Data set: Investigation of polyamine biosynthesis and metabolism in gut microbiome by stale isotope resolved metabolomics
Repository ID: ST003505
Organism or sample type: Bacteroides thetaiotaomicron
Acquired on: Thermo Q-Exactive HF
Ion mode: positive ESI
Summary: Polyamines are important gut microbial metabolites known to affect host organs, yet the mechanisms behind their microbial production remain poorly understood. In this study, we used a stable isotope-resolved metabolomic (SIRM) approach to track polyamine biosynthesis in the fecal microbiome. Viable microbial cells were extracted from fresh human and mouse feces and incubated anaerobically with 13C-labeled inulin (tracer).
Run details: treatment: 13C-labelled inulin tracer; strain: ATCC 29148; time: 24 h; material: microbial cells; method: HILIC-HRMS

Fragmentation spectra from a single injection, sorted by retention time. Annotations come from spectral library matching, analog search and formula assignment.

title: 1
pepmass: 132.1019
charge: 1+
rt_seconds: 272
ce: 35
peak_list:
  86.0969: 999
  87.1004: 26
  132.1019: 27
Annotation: Likely formula C6H13NO2 ([M+H]+, ion C6H14NO2+). Class: Carboxylic acids and derivatives.
Chance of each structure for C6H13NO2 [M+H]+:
  Leucine, CC(C)CC(N)C(=O)O, p=0.31
  Isoleucine, CCC(C)C(N)C(=O)O, p=0.05
  none of these, p=0.64
Peaks:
  86.0969 C5H12N+ (loss of CH2O2)
  132.1019 precursor

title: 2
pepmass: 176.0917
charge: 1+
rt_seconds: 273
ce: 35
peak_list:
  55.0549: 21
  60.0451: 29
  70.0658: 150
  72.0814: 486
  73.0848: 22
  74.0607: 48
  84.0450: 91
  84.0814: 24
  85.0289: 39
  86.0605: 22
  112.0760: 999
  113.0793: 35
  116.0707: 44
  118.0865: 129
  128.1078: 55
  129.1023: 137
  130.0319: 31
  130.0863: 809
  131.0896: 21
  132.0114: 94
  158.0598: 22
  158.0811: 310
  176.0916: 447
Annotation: Likely formula C7H13NO4 ([M+H]+, ion C7H14NO4+). Class: Carboxylic acids and derivatives.
Peaks:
  70.0658 C4H8N+ (loss of C3H6O4)
  72.0814 C4H10N+ (loss of C3H4O4)
  74.0607 C3H8NO+ (loss of C4H6O3)
  84.0450 C4H6NO+ (loss of C3H8O3)
  112.0760 C6H10NO+ (loss of CH2O2 + H2O)
  116.0707 C5H10NO2+ (loss of C2H4O2)
  118.0865 C5H12NO2+ (loss of C2H2O2)
  130.0863 C6H12NO2+ (loss of CH2O2)
  158.0811 C7H12NO3+ (loss of H2O)
  176.0916 precursor

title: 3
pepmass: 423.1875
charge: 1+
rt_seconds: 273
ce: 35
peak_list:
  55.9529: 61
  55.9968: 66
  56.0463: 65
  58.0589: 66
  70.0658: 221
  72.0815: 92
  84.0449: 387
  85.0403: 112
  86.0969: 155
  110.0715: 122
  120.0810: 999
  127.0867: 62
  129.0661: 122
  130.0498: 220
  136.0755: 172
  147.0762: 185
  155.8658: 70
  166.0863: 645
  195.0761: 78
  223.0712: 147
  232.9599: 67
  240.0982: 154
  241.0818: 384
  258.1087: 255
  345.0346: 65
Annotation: Likely formula C19H26N4O7 ([M+H]+, ion C19H27N4O7+).
Chance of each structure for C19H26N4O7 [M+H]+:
  Glu-Gln-Phe, NC(=O)CCC(NC(=O)C(N)CCC(=O)O)C(=O)NC(Cc1ccccc1)C(=O)O, p=0.30
  Gln-Glu-Phe, NC(=O)CCC(N)C(=O)NC(CCC(=O)O)C(=O)NC(Cc1ccccc1)C(=O)O, p=0.06
  none of these, p=0.64
Peaks:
  70.0658 C4H8N+
  72.0815 C4H10N+
  84.0449 C4H6NO+
  85.0403 C3H5N2O+
  86.0969 C5H12N+
  110.0715 C5H8N3+
  120.0810 C8H10N+
  127.0867 C6H11N2O+
  129.0661 C5H9N2O2+
  130.0498 C5H8NO3+
  136.0755 C8H10NO+
  147.0762 C5H11N2O3+
  166.0863 C9H12NO2+
  195.0761 C9H11N2O3+
  223.0712 C10H11N2O4+
  240.0982 C10H14N3O4+ (loss of C9H13NO3)
  241.0818 C10H13N2O5+ (loss of C9H14N2O2)
  258.1087 C10H16N3O5+ (loss of C9H11NO2)

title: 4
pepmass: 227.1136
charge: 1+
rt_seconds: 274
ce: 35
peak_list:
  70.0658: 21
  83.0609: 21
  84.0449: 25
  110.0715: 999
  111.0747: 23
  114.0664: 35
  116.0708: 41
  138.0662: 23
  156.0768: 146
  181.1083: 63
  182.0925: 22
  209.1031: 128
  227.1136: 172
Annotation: Likely formula C9H14N4O3 ([M+H]+, ion C9H15N4O3+). Class: Carboxylic acids and derivatives.
Chance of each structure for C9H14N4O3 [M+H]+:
  Alanylhistidine, CC(N)C(=O)NC(Cc1cnc[nH]1)C(=O)O, p=0.26
  CC(NC(=O)C(N)Cc1cnc[nH]1)C(=O)O, p=0.04
  Carnosine, NCCC(=O)NC(Cc1cnc[nH]1)C(=O)O, p=0.03
  none of these, p=0.67
Peaks:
  110.0715 C5H8N3+ (loss of C4H7NO3)
  116.0708 C5H10NO2+ (loss of C4H5N3O)
  156.0768 C6H10N3O2+ (loss of C3H5NO)
  181.1083 C8H13N4O+ (loss of CH2O2)
  209.1031 C9H13N4O2+ (loss of H2O)
  227.1136 precursor

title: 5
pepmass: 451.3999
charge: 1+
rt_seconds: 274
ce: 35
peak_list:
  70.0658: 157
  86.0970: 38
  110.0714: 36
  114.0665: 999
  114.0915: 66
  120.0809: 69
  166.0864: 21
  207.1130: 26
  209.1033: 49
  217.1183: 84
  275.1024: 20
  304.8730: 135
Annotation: Formula C26H50N4O2 ([M+H]+), rings plus double bonds: 4. No structure assigned.
Peaks:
  70.0658 C4H8N+
  114.0665 C4H8N3O+
  114.0915 C6H12NO+
  120.0809 C8H10N+

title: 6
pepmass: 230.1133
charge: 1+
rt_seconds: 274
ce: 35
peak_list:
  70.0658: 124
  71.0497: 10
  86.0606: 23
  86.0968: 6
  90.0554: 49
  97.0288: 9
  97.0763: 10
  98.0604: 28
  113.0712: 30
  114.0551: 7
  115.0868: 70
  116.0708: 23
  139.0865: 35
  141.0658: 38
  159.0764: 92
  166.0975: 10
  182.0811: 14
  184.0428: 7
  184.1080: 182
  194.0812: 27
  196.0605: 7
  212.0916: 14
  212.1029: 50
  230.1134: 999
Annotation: Ion formula C9H16N3O4+; adduct and structure open. Class: Carboxylic acids and derivatives.
Peaks:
  70.0658 C4H8N+ (loss of C5H8N2O4)
  71.0497 C4H7O+ (loss of C5H9N3O3)
  86.0606 C4H8NO+ (loss of C5H8N2O3)
  90.0554 C3H8NO2+ (loss of C6H8N2O2)
  97.0288 C5H5O2+ (loss of C4H11N3O2)
  97.0763 C5H9N2+ (loss of C4H7NO4)
  98.0604 C5H8NO+ (loss of C4H8N2O3)
  113.0712 C5H9N2O+ (loss of C4H7NO3)
  115.0868 C5H11N2O+ (loss of C4H5NO3)
  116.0708 C5H10NO2+ (loss of C4H6N2O2)
  139.0865 C7H11N2O+ (loss of C2H5NO3)
  141.0658 C6H9N2O2+ (loss of C3H7NO2)
  159.0764 C6H11N2O3+ (loss of C3H5NO)
  166.0975 C8H12N3O+ (loss of CH2O2 + H2O)
  184.1080 C8H14N3O2+ (loss of CH2O2)
  212.1029 C9H14N3O3+ (loss of H2O)
  230.1134 precursor

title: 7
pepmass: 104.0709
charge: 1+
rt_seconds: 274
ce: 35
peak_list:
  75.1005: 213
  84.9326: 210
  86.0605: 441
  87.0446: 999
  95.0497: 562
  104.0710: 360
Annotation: Ion formula C4H10NO2+; adduct and structure open.
Chance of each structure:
  gamma-Aminobutyric acid, NCCCC(=O)O as [M+H]+, p=0.48
  HBA, CC(O)CC(N)=O as [M+H]+, p=0.07
  gamma-Butyrolactone, O=C1CCCO1 as [M+NH4]+, p=0.05
  none of these, p=0.40
Peaks:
  86.0605 C4H8NO+ (loss of H2O)
  87.0446 C4H7O2+ (loss of NH3)
  104.0710 precursor

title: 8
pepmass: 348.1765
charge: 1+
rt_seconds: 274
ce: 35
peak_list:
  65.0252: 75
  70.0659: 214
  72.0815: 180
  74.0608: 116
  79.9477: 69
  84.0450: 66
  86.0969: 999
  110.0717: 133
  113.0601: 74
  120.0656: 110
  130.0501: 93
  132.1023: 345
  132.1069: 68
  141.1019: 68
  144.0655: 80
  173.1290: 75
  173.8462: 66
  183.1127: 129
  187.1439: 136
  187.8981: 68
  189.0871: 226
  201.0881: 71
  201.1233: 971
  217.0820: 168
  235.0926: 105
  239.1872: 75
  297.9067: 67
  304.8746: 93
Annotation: Likely formula C14H25N3O7 ([M+H]+, ion C14H26N3O7+). Class: Polypeptides.
Peaks:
  70.0659 C4H8N+
  72.0815 C4H10N+
  74.0608 C3H8NO+
  84.0450 C4H6NO+
  86.0969 C5H12N+
  110.0717 C5H8N3+
  113.0601 C6H9O2+
  120.0656 C4H10NO3+
  130.0501 C5H8NO3+
  132.1023 C6H14NO2+
  141.1019 C7H13N2O+
  144.0655 C6H10NO3+
  173.1290 C8H17N2O2+ (loss of C6H9NO5)
  183.1127 C9H15N2O2+ (loss of C5H11NO5)
  187.1439 C9H19N2O2+ (loss of C5H7NO5)
  189.0871 C7H13N2O4+ (loss of C7H13NO3)
  201.0881 C8H13N2O4+ (loss of C6H13NO3)
  201.1233 C9H17N2O3+ (loss of C5H9NO4)
  217.0820 C8H13N2O5+ (loss of C6H13NO2)
  235.0926 C8H15N2O6+ (loss of C6H11NO)

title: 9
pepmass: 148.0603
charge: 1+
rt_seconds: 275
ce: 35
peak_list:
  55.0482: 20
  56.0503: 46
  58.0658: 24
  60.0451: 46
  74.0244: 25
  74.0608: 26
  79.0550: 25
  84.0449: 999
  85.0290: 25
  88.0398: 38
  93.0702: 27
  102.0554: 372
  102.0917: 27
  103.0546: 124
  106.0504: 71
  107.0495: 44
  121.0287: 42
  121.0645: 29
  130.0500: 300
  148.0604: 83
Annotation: C5H9NO4, seen as [M+H]+. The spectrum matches glutamic acid, NC(CCC(=O)O)C(=O)O (MSI level 2). Class: Organic acids and derivatives > Carboxylic acids and derivatives.
Peaks:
  56.0503 C3H6N+ (loss of C2H4O4)
  84.0449 C4H6NO+ (loss of CH2O2 + H2O)
  85.0290 C4H5O2+ (loss of CH5NO2)
  102.0554 C4H8NO2+ (loss of CH2O2)
  130.0500 C5H8NO3+ (loss of H2O)
  148.0604 precursor

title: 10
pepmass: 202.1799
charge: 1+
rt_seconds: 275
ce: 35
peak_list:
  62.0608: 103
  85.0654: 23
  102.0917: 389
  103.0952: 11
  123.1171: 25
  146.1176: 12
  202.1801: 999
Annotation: Putatively 4-Hydroxy-1-(2-hydroxyethyl)-2,2,6,6-tetramethylpiperidine (C11H23NO2, [M+H]+): OC1CC(C)(C)N(CCO)C(C)(C)C1.
Peaks:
  62.0608 C2H8NO+ (loss of C9H16O)
  85.0654 C5H9O+ (loss of C6H15NO)
  102.0917 C5H12NO+ (loss of C6H12O)
  123.1171 C9H15+ (loss of C2H9NO2)
  146.1176 C7H16NO2+ (loss of C4H8)
  202.1801 precursor

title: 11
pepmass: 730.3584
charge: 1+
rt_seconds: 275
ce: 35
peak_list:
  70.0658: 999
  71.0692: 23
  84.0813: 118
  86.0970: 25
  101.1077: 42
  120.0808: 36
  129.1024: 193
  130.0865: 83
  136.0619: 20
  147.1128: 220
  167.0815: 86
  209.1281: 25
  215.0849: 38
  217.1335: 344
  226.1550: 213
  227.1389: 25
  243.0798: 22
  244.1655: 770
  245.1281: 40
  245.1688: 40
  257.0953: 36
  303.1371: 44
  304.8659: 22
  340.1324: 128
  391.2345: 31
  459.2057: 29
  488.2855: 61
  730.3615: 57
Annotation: Likely formula C35H51N7O8S ([M+H]+, ion C35H52N7O8S+). Class: Carboxylic acids and derivatives.
Peaks:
  70.0658 C4H8N+
  84.0813 C5H10N+
  101.1077 C5H13N2+
  129.1024 C6H13N2O+
  130.0865 C6H12NO2+
  147.1128 C6H15N2O2+
  167.0815 C8H11N2O2+
  217.1335 C13H17N2O+
  226.1550 C11H20N3O2+
  244.1655 C11H22N3O3+
  245.1281 C14H17N2O2+
  730.3615 precursor

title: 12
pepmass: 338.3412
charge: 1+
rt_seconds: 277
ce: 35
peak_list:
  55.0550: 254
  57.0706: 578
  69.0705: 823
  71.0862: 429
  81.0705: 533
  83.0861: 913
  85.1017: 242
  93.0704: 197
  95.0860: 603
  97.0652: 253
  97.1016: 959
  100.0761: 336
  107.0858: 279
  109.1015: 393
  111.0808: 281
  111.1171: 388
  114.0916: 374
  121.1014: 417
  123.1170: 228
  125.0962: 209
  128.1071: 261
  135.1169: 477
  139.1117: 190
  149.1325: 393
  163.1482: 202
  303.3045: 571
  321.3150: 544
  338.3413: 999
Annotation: Ion formula C22H44NO+; adduct and structure open. Class: Fatty Acyls. May be an in-source fragment.
Peaks:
  55.0550 C4H7+
  57.0706 C4H9+
  69.0705 C5H9+
  71.0862 C5H11+
  81.0705 C6H9+
  83.0861 C6H11+
  85.1017 C6H13+
  93.0704 C7H9+
  95.0860 C7H11+
  97.0652 C6H9O+
  97.1016 C7H13+
  100.0761 C5H10NO+
  107.0858 C8H11+
  109.1015 C8H13+
  111.0808 C7H11O+
  111.1171 C8H15+
  114.0916 C6H12NO+
  121.1014 C9H13+
  123.1170 C9H15+
  125.0962 C8H13O+
  128.1071 C7H14NO+
  135.1169 C10H15+
  139.1117 C9H15O+ (loss of C13H29N)
  149.1325 C11H17+ (loss of C11H27NO)
  163.1482 C12H19+ (loss of C10H25NO)
  303.3045 C22H39+ (loss of H2O + NH3)
  321.3150 C22H41O+ (loss of NH3)
  338.3413 precursor

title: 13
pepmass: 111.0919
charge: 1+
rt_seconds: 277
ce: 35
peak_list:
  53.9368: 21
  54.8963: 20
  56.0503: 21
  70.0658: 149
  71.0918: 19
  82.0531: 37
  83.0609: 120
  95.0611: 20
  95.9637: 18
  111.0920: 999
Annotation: Ion formula C6H11N2+; adduct and structure open.
Peaks:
  56.0503 C3H6N+ (loss of C3H5N)
  70.0658 C4H8N+ (loss of C2H3N)
  83.0609 C4H7N2+ (loss of C2H4)
  95.0611 C5H7N2+ (loss of CH4)
  111.0920 precursor

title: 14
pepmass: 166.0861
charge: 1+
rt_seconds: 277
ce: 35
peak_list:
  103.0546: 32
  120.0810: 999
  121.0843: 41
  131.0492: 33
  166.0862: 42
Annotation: C9H11NO2, seen as [M+H]+. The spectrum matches Phenylalanine, NC(Cc1ccccc1)C(=O)O (MSI level 2). Stereochemistry is not determined. Class: Carboxylic acids and derivatives.
Peaks:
  103.0546 C8H7+ (loss of CH5NO2)
  120.0810 C8H10N+ (loss of CH2O2)
  131.0492 C9H7O+ (loss of H2O + NH3)
  166.0862 precursor

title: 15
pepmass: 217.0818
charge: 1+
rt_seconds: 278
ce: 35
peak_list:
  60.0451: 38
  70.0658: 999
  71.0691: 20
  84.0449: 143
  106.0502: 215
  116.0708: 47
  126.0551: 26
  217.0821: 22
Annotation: Ion formula C8H13N2O5+; adduct and structure open. Class: Carboxylic acids and derivatives.
Chance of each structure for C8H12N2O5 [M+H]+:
  O=C1CCC(C(=O)NC(CO)C(=O)O)N1, p=0.41
  none of these, p=0.59
Peaks:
  70.0658 C4H8N+ (loss of C4H5NO5)
  84.0449 C4H6NO+ (loss of C4H7NO4)
  106.0502 C3H8NO3+ (loss of C5H5NO2)
  116.0708 C5H10NO2+ (loss of C3H3NO3)
  217.0821 precursor

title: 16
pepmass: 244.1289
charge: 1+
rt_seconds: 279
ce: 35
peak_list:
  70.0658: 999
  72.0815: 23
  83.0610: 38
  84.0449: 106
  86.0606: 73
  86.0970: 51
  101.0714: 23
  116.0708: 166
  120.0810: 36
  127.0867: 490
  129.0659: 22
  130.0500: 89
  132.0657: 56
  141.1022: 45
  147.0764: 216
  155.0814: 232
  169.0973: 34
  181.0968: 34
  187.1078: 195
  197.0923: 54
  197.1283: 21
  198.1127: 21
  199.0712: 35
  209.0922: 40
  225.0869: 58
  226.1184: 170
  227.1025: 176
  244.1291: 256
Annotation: Ion formula C10H18N3O4+; adduct and structure open.
Peaks:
  70.0658 C4H8N+ (loss of C6H10N2O4)
  84.0449 C4H6NO+ (loss of C6H12N2O3)
  86.0606 C4H8NO+ (loss of C6H10N2O3)
  86.0970 C5H12N+ (loss of C5H6N2O4)
  116.0708 C5H10NO2+ (loss of C5H8N2O2)
  127.0867 C6H11N2O+ (loss of C4H7NO3)
  130.0500 C5H8NO3+ (loss of C5H10N2O)
  132.0657 C5H10NO3+ (loss of C5H8N2O)
  141.1022 C7H13N2O+ (loss of C3H5NO3)
  147.0764 C5H11N2O3+ (loss of C5H7NO)
  155.0814 C7H11N2O2+ (loss of C3H7NO2)
  187.1078 C8H15N2O3+ (loss of C2H3NO)
  197.0923 C9H13N2O3+ (loss of CH5NO)
  226.1184 C10H16N3O3+ (loss of H2O)
  227.1025 C10H15N2O4+ (loss of NH3)
  244.1291 precursor

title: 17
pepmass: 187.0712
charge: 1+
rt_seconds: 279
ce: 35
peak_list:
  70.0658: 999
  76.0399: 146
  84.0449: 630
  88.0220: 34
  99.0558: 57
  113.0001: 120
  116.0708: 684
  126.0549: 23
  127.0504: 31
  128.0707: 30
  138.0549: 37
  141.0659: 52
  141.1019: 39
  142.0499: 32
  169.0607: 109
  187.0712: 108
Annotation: Ion formula C7H11N2O4+; adduct and structure open.
Peaks:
  70.0658 C4H8N+ (loss of C3H3NO4)
  76.0399 C2H6NO2+ (loss of C5H5NO2)
  84.0449 C4H6NO+ (loss of C3H5NO3)
  99.0558 C4H7N2O+ (loss of C3H4O3)
  116.0708 C5H10NO2+ (loss of C2HNO2)
  141.0659 C6H9N2O2+ (loss of CH2O2)
  169.0607 C7H9N2O3+ (loss of H2O)
  187.0712 precursor

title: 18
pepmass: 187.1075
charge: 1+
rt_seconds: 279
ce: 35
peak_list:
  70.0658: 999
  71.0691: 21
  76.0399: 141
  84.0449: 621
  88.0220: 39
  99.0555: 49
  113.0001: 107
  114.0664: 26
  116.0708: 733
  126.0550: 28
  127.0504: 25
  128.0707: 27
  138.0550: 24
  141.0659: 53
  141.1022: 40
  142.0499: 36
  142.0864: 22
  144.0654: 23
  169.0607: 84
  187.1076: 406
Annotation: Ion formula C8H15N2O3+; adduct and structure open. Class: Carboxylic acids and derivatives. May be an in-source fragment.
Peaks:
  70.0658 C4H8N+ (loss of C4H7NO3)
  76.0399 C2H6NO2+ (loss of C6H9NO)
  84.0449 C4H6NO+ (loss of C4H9NO2)
  99.0555 C4H7N2O+ (loss of C4H8O2)
  116.0708 C5H10NO2+ (loss of C3H5NO)
  141.0659 C6H9N2O2+ (loss of C2H6O)
  141.1022 C7H13N2O+ (loss of CH2O2)
  187.1076 precursor

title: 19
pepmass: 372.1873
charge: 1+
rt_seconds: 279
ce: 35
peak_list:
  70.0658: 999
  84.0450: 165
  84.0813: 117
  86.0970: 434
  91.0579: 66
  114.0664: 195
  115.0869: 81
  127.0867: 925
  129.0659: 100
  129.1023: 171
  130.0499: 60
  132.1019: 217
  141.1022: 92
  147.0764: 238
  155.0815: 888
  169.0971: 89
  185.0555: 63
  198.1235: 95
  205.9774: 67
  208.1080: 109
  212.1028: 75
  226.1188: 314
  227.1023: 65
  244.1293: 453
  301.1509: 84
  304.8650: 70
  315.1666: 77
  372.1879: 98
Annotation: Likely formula C15H25N5O6 ([M+H]+, ion C15H26N5O6+). Class: Polypeptides.
Chance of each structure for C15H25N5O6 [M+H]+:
  CC(NC(=O)CNC(=O)C(C)NC(=O)C1CCCN1C(=O)CN)C(=O)O, p=0.47
  none of these, p=0.53
Peaks:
  70.0658 C4H8N+
  84.0450 C4H6NO+
  84.0813 C5H10N+
  86.0970 C5H12N+
  114.0664 C4H8N3O+
  115.0869 C5H11N2O+
  127.0867 C6H11N2O+
  129.0659 C5H9N2O2+
  129.1023 C6H13N2O+
  130.0499 C5H8NO3+
  132.1019 C6H14NO2+
  141.1022 C7H13N2O+
  147.0764 C5H11N2O3+
  155.0815 C7H11N2O2+
  169.0971 C8H13N2O2+
  185.0555 C7H9N2O4+ (loss of C8H17N3O2)
  198.1235 C9H16N3O2+ (loss of C6H10N2O4)
  208.1080 C10H14N3O2+ (loss of C5H12N2O4)
  212.1028 C9H14N3O3+ (loss of C6H12N2O3)
  226.1188 C10H16N3O3+ (loss of C5H10N2O3)
  227.1023 C10H15N2O4+ (loss of C5H11N3O2)
  244.1293 C10H18N3O4+ (loss of C5H8N2O2)
  301.1509 C12H21N4O5+ (loss of C3H5NO)
  315.1666 C13H23N4O5+ (loss of C2H3NO)
  372.1879 precursor

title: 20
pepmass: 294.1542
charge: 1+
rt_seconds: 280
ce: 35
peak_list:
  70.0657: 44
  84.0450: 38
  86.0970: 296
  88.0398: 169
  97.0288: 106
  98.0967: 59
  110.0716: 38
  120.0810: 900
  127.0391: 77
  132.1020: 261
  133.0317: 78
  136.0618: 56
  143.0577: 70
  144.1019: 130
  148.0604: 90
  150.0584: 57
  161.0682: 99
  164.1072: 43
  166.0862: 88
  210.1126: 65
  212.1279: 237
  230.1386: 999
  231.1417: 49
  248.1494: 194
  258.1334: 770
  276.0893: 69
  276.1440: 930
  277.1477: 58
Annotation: Likely formula C12H23NO7 ([M+H]+, ion C12H24NO7+). Class: Carboxylic acids and derivatives.
Peaks:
  70.0657 C4H8N+
  86.0970 C5H12N+
  88.0398 C3H6NO2+
  97.0288 C5H5O2+ (loss of C7H19NO5)
  98.0967 C6H12N+ (loss of C6H12O7)
  120.0810 C8H10N+ (loss of C4H14O7)
  127.0391 C6H7O3+ (loss of C6H17NO4)
  132.1020 C6H14NO2+ (loss of C6H10O5)
  144.1019 C7H14NO2+ (loss of C5H10O5)
  148.0604 C5H10NO4+ (loss of C7H14O3)
  164.1072 C10H14NO+ (loss of C2H10O6)
  166.0862 C9H12NO2+ (loss of C3H12O5)
  210.1126 C11H16NO3+ (loss of CH8O4)
  212.1279 C11H18NO3+ (loss of CH6O4)
  230.1386 C11H20NO4+ (loss of CH2O2 + H2O)
  248.1494 C11H22NO5+ (loss of CH2O2)
  258.1334 C12H20NO5+ (loss of 2 H2O)
  276.1440 C12H22NO6+ (loss of H2O)

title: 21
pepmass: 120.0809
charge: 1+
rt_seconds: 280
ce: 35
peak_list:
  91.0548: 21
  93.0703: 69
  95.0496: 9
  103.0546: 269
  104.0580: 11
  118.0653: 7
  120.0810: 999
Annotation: Ion formula C8H10N+; adduct and structure open. May be an in-source fragment.
Peaks:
  91.0548 C7H7+ (loss of CH3N)
  93.0703 C7H9+ (loss of HCN)
  103.0546 C8H7+ (loss of NH3)
  120.0810 precursor

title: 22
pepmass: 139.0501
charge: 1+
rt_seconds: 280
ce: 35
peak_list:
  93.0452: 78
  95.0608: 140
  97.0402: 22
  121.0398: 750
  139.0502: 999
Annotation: [M+H]+ of Urocanic acid (C6H6N2O2); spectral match. O=C(O)C=Cc1cnc[nH]1 A positional isomer or stereoisomer could give the same spectrum. Compound class: Organoheterocyclic compounds / Azoles.
Peaks:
  93.0452 C5H5N2+ (loss of CH2O2)
  95.0608 C5H7N2+ (loss of CO2)
  97.0402 C4H5N2O+ (loss of C2H2O)
  121.0398 C6H5N2O+ (loss of H2O)
  139.0502 precursor
